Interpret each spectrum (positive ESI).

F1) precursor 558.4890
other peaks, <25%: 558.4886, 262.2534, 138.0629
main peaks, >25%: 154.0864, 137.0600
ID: FA 28:1 amide of dopamine, C36H63NO3, [M+H]+ (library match). Double-bond position and branching are not determined. Retention time: 666 s.
Annotated peaks: 558.4886 C36H64NO3+ (precursor); 154.0864 C8H12NO2+; 137.0600 C8H9O2+

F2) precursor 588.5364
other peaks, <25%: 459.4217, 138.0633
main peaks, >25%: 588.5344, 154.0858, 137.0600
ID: Level 2: C38H69NO3 | [M+H]+ | CCCCCCCCCCCCCCCCCCCCCCCCCCCCCC(=O)NCCc1ccc(O)c(O)c1 The spectrum does not place double bonds or branches. Retention time: 742 s.
Annotated peaks: 588.5344 C38H70NO3+ (precursor); 154.0858 C8H12NO2+; 137.0600 C8H9O2+

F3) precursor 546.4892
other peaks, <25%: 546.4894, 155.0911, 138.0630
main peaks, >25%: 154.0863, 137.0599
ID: [M+H]+ of C35H63NO3; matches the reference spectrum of C(CCCCCCCCCCCCCCCCCCCCCC)CCCC(=O)NCCc1ccc(O)c(O)c1. Chain, branch and double-bond positions are not determined. Retention time: 677 s.
Annotated peaks: 546.4894 C35H64NO3+ (precursor); 154.0863 C8H12NO2+; 137.0599 C8H9O2+

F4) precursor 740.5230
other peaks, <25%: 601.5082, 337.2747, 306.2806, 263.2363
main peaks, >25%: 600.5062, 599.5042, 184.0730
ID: Composition C41H75NO8P+; not identified further. Class: Glycerophospholipids. (p = 1.00). Retention time: 784 s.
Annotated peaks: 599.5042 C39H67O4+; 337.2747 C21H37O3+; 306.2806 C20H36NO+; 263.2363 C18H31O+; 184.0730 C5H15NO4P+

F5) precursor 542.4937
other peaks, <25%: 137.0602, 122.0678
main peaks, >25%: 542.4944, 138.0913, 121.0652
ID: Composition C36H64NO2+; not identified further. Class: Phenols. (p = 1.00). Retention time: 681 s.
Annotated peaks: 542.4944 C36H64NO2+ (precursor); 138.0913 C8H12NO+; 137.0602 C8H9O2+; 121.0652 C8H9O+

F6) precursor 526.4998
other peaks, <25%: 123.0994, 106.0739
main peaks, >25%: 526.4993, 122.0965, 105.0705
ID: Composition C36H64NO+; not identified further. (p = 0.96). Retention time: 741 s.
Annotated peaks: 526.4993 C36H64NO+ (precursor); 122.0965 C8H12N+; 105.0705 C8H9+

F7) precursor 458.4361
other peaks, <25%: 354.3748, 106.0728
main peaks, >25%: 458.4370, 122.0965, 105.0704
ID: Ion C31H56NO+, likely [M+H]+ of C31H55NO; structure open. Class: Fatty Acyls. (p = 0.99). Retention time: 673 s.
Annotated peaks: 354.3748 C23H48NO+; 122.0965 C8H12N+; 105.0704 C8H9+
Possible structures for C31H55NO [M+H]+ (probability): CCCCCCCCCCCCCCCCCCCCCCC(=O)NCCc1ccccc1 (in silico): 17%; none of these: 83%

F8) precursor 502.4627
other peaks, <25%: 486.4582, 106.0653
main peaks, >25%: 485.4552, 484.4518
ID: Ion C33H60NO2+, likely [M+H]+ of C33H59NO2; structure open. (p = 0.96). Retention time: 704 s.
Annotated peaks: 484.4518 C33H58NO+; 106.0653 C7H8N+

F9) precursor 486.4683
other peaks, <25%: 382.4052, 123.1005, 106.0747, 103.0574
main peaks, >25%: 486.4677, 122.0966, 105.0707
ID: Ion C33H60NO+, likely [M+H]+ of C33H59NO; structure open. Class: Fatty Acyls. (p = 0.99). Retention time: 711 s.
Annotated peaks: 486.4677 C33H60NO+ (precursor); 382.4052 C25H52NO+; 122.0966 C8H12N+; 105.0707 C8H9+
Possible structures for C33H59NO [M+H]+ (probability): CCCCCCCCCCCCCCCCCCCCCCCCC(=O)NCCc1ccccc1 (in silico): 14%; none of these: 86%

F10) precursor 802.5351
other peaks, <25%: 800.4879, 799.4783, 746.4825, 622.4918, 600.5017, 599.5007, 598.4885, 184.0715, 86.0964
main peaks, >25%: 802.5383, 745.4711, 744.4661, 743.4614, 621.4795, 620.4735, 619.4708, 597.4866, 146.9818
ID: Lipid PC 36:5 (C44H78NO8P, [M+Na]+); chains and positions are not fixed. (p = 0.96). Retention time: 776 s.
Annotated peaks: 802.5383 C44H78NNaO8P+ (precursor); 743.4614 C41H69NaO8P+; 622.4918 C35H70NNaO4P+; 599.5007 C37H68NaO4+; 146.9818 C2H5NaO4P+; 86.0964 C5H12N+

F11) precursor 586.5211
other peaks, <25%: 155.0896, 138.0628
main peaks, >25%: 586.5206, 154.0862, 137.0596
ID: FA 30:1 amide of dopamine, C38H67NO3, [M+H]+ (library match). (N-acyl amide). Retention time: 699 s.
Annotated peaks: 586.5206 C38H68NO3+ (precursor); 154.0862 C8H12NO2+; 137.0596 C8H9O2+

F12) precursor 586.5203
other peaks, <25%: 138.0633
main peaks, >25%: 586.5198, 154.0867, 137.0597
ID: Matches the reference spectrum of FA 30:1 amide of dopamine: C38H67NO3, ion [M+H]+. Double-bond position and branching are not determined. Retention time: 701 s.
Annotated peaks: 586.5198 C38H68NO3+ (precursor); 154.0867 C8H12NO2+; 137.0597 C8H9O2+

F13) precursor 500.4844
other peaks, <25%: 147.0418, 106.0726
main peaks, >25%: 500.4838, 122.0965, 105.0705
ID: Composition C34H62NO+; not identified further. Class: Fatty Acyls. (p = 1.00). Retention time: 733 s.
Annotated peaks: 500.4838 C34H62NO+ (precursor); 122.0965 C8H12N+; 105.0705 C8H9+

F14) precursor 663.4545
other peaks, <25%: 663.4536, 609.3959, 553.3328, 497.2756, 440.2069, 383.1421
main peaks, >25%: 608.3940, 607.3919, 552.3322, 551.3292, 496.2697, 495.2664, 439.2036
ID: Level 2: Tris(2,4-di-tert-butylphenyl)phosphate | C42H63O4P | [M+H]+ | c1(OP(=O)(Oc2ccc(C(C)(C)C)cc2C(C)(C)C)Oc2ccc(C(C)(C)C)cc2C(C)(C)C)ccc(C(C)(C)C)cc1C(C)(C)C. Class: Organic phosphoric acids and derivatives. Retention time: 708 s.
Annotated peaks: 663.4536 C42H64O4P+ (precursor); 607.3919 C38H56O4P+; 551.3292 C34H48O4P+; 495.2664 C30H40O4P+; 439.2036 C26H32O4P+; 383.1421 C22H24O4P+

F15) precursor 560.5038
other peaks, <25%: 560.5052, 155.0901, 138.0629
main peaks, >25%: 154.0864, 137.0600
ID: [M+H]+ of C36H65NO3; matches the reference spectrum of CCCCCCCCCCCCCCCCCCCCCCCCCCCC(=O)NCCc1ccc(O)c(O)c1. Chain, branch and double-bond positions are not determined. Retention time: 695 s.
Annotated peaks: 560.5052 C36H66NO3+ (precursor); 154.0864 C8H12NO2+; 137.0600 C8H9O2+

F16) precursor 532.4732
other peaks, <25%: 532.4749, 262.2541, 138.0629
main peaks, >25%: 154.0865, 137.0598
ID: [M+H]+ of C34H61NO3; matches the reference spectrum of CCCCCCCCCCCCCCCCCCCCCCCCCC(=O)NCCc1ccc(O)c(O)c1. The spectrum does not place double bonds or branches. Retention time: 661 s.
Annotated peaks: 532.4749 C34H62NO3+ (precursor); 154.0865 C8H12NO2+; 137.0598 C8H9O2+

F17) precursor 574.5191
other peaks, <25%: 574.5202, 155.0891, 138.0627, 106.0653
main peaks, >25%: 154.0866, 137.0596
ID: C37H67NO3, [M+H]+, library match (level 2). SMILES CCCCCCCCCCCCCCCCCCCCCCCCCCCCC(=O)NCCc1ccc(O)c(O)c1 The spectrum does not place double bonds or branches. Retention time: 714 s.
Annotated peaks: 574.5202 C37H68NO3+ (precursor); 154.0866 C8H12NO2+; 137.0596 C8H9O2+; 106.0653 C7H8N+

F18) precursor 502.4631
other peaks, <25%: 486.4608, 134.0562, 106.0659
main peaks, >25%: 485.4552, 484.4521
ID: Ion C33H60NO2+, likely [M+H]+ of C33H59NO2; structure open. (p = 0.96). Retention time: 702 s.
Annotated peaks: 484.4521 C33H58NO+; 106.0659 C7H8N+

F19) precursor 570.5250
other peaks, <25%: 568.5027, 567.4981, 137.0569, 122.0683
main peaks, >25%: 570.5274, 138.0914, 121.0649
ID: Ion C38H68NO2+, likely [M+H]+ of C38H67NO2; structure open. Class: Phenols. (p = 0.99). Retention time: 721 s.
Annotated peaks: 570.5274 C38H68NO2+ (precursor); 138.0914 C8H12NO+; 121.0649 C8H9O+

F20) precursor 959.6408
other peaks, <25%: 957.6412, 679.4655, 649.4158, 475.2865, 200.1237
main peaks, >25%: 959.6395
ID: No confident match or formula. Retention time: 690 s.

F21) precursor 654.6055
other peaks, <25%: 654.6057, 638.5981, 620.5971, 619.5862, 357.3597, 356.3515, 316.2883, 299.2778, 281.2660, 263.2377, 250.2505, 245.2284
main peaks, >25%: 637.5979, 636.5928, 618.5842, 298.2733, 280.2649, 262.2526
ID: Ion C40H80NO5+, likely [M+H]+ of C40H79NO5; structure open. Class: Sphingolipids. (p = 0.99). Retention time: 737 s.
Annotated peaks: 654.6057 C40H80NO5+ (precursor); 636.5928 C40H78NO4+; 618.5842 C40H76NO3+; 356.3515 C22H46NO2+; 298.2733 C18H36NO2+; 280.2649 C18H34NO+; 263.2377 C18H31O+; 262.2526 C18H32N+

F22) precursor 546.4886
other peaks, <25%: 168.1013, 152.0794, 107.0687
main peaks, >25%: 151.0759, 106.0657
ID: Ion C35H64NO3+, likely [M+H]+ of C35H63NO3; structure open. (p = 0.93). Retention time: 690 s.
Annotated peaks: 168.1013 C9H14NO2+; 151.0759 C9H11O2+; 106.0657 C7H8N+
Possible structures for C35H63NO3 [M+H]+ (probability): CCCCCCCCCCCCCCCCCCCCCCCCCCC(=O)NCCc1ccc(O)c(O)c1: 23%; CCCCCCCCCCCCCCCCCCCCCCCCCC(=O)NCCc1ccc(O)c(OC)c1 (in silico): 13%; none of these: 64%

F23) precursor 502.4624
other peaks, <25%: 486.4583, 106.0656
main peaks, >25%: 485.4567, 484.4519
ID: Ion C33H60NO2+, likely [M+H]+ of C33H59NO2; structure open. (p = 0.96). Retention time: 706 s.
Annotated peaks: 484.4519 C33H58NO+; 106.0656 C7H8N+

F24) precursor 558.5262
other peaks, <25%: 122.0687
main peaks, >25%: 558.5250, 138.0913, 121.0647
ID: Composition C37H68NO2+; not identified further. (p = 1.00). Retention time: 738 s.
Annotated peaks: 558.5250 C37H68NO2+ (precursor); 138.0913 C8H12NO+; 121.0647 C8H9O+

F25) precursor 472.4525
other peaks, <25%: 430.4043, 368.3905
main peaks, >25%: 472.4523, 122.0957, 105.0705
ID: Ion C32H58NO+, likely [M+H]+ of C32H57NO; structure open. Class: Fatty Acyls. (p = 0.98). Retention time: 690 s.
Annotated peaks: 472.4523 C32H58NO+ (precursor); 430.4043 C29H52NO+; 368.3905 C24H50NO+; 122.0957 C8H12N+; 105.0705 C8H9+
Possible structures for C32H57NO [M+H]+ (probability): N-(2-phenylethyl) tetracosanamide, CCCCCCCCCCCCCCCCCCCCCCCC(=O)NCCc1ccccc1: 50%; none of these: 50%

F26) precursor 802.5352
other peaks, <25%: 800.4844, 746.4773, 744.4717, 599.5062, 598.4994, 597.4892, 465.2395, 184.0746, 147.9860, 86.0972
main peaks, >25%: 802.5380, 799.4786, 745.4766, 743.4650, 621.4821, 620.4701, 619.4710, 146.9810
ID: Lipid PC 36:5 (C44H78NO8P, [M+Na]+); chains and positions are not fixed. (p = 0.96). Retention time: 774 s.
Annotated peaks: 802.5380 C44H78NNaO8P+ (precursor); 745.4766 C41H71NaO8P+; 744.4717 C41H70NaO8P+•; 743.4650 C41H69NaO8P+; 597.4892 C39H65O4+; 146.9810 C2H5NaO4P+; 86.0972 C5H12N+

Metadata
Source given for the study: food metagenome
Instrument: maXis
Extract: ethanol-water
Material: food
Method: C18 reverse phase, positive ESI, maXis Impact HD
Project: GFOP - Food - Plate1-26;28
